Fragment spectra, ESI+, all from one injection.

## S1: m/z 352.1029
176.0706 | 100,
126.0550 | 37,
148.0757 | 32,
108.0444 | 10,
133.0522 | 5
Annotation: Tentative composition C16H18NO8+. Collision energy 50.
Annotated peaks: 176.0706 C10H10NO2+ | 148.0757 C9H10NO+ | 126.0550 C6H8NO2+ | 108.0444 C6H6NO+

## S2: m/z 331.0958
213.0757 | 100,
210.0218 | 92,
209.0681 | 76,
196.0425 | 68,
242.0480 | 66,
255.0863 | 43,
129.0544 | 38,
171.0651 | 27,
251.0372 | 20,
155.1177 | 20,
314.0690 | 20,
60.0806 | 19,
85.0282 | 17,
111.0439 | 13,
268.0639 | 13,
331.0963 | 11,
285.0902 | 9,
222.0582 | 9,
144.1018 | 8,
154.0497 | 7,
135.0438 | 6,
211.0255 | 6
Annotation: Likely formula C13H18N2O6S ([M+H]+, ion C13H19N2O6S+). Collision energy 25.
Annotated peaks: 331.0963 C13H19N2O6S+ precursor | 314.0690 C13H16NO6S+ | 285.0902 C12H17N2O4S+ | 268.0639 C12H14NO4S+ | 255.0863 C12H15O6+ | 251.0372 C12H11O4S+ | 242.0480 C10H12NO4S+ | 222.0582 C11H12NO2S+ | 213.0757 C10H13O5+ | 210.0218 C9H8NO3S+ | 209.0681 C10H11NO4+• | 196.0425 C9H10NO2S+ | 171.0651 C8H11O4+ | 155.1177 C8H15N2O+ | 154.0497 C7H8NO3+ | 144.1018 C7H14NO2+ | 135.0438 C8H7O2+ | 129.0544 C6H9O3+ | 111.0439 C6H7O2+ | 85.0282 C4H5O2+ | 60.0806 C3H10N+

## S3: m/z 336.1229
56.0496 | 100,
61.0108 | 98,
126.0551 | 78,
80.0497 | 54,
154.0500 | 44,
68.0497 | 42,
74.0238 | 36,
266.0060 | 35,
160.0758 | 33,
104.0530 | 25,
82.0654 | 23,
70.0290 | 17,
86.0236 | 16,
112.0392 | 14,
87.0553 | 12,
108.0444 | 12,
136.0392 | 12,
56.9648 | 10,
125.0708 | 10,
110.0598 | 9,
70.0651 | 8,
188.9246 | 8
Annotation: Likely formula C12H21N3O6S ([M+H]+, ion C12H22N3O6S+). Collision energy 60.
Annotated peaks: 160.0758 C10H10NO+ | 154.0500 C7H8NO3+ | 136.0392 C7H6NO2+ | 126.0551 C6H8NO2+ | 125.0708 C6H9N2O+ | 112.0392 C5H6NO2+ | 110.0598 C6H8NO+ | 108.0444 C6H6NO+ | 104.0530 C4H10NS+ | 87.0553 C3H7N2O+ | 86.0236 C3H4NO2+ | 82.0654 C5H8N+ | 80.0497 C5H6N+ | 74.0238 C2H4NO2+ | 70.0651 C4H8N+ | 70.0290 C3H4NO+ | 68.0497 C4H6N+ | 61.0108 C2H5S+ | 56.0496 C3H6N+

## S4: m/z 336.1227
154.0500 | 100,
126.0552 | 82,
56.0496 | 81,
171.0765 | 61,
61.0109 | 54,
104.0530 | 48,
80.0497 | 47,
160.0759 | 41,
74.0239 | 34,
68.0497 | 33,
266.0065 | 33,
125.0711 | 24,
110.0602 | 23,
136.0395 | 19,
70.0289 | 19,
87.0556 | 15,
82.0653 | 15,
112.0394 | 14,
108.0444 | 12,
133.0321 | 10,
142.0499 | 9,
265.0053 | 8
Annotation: Likely formula C12H21N3O6S ([M+H]+, ion C12H22N3O6S+). Collision energy 50.
Annotated peaks: 171.0765 C7H11N2O3+ | 160.0759 C10H10NO+ | 154.0500 C7H8NO3+ | 142.0499 C6H8NO3+ | 136.0395 C7H6NO2+ | 133.0321 C5H9O2S+ | 126.0552 C6H8NO2+ | 125.0711 C6H9N2O+ | 112.0394 C5H6NO2+ | 110.0602 C6H8NO+ | 108.0444 C6H6NO+ | 104.0530 C4H10NS+ | 87.0556 C3H7N2O+ | 82.0653 C5H8N+ | 80.0497 C5H6N+ | 74.0239 C2H4NO2+ | 70.0289 C3H4NO+ | 68.0497 C4H6N+ | 61.0109 C2H5S+ | 56.0496 C3H6N+

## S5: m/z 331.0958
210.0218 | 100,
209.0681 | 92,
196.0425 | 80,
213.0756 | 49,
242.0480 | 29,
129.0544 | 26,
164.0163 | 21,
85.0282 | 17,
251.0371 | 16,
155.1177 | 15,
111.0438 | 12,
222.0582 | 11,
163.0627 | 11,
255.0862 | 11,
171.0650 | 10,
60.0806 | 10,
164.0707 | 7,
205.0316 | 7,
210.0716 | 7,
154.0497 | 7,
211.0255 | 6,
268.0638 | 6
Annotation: Likely formula C13H18N2O6S ([M+H]+, ion C13H19N2O6S+). Collision energy 30.
Annotated peaks: 268.0638 C12H14NO4S+ | 255.0862 C12H15O6+ | 251.0371 C12H11O4S+ | 242.0480 C10H12NO4S+ | 222.0582 C11H12NO2S+ | 213.0756 C10H13O5+ | 210.0218 C9H8NO3S+ | 209.0681 C10H11NO4+• | 205.0316 C11H9O2S+ | 196.0425 C9H10NO2S+ | 171.0650 C8H11O4+ | 164.0707 C9H10NO2+ | 164.0163 C8H6NOS+ | 163.0627 C9H9NO2+• | 155.1177 C8H15N2O+ | 154.0497 C7H8NO3+ | 129.0544 C6H9O3+ | 111.0438 C6H7O2+ | 85.0282 C4H5O2+ | 60.0806 C3H10N+

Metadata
Organism listed for the study: Homo sapiens
Study: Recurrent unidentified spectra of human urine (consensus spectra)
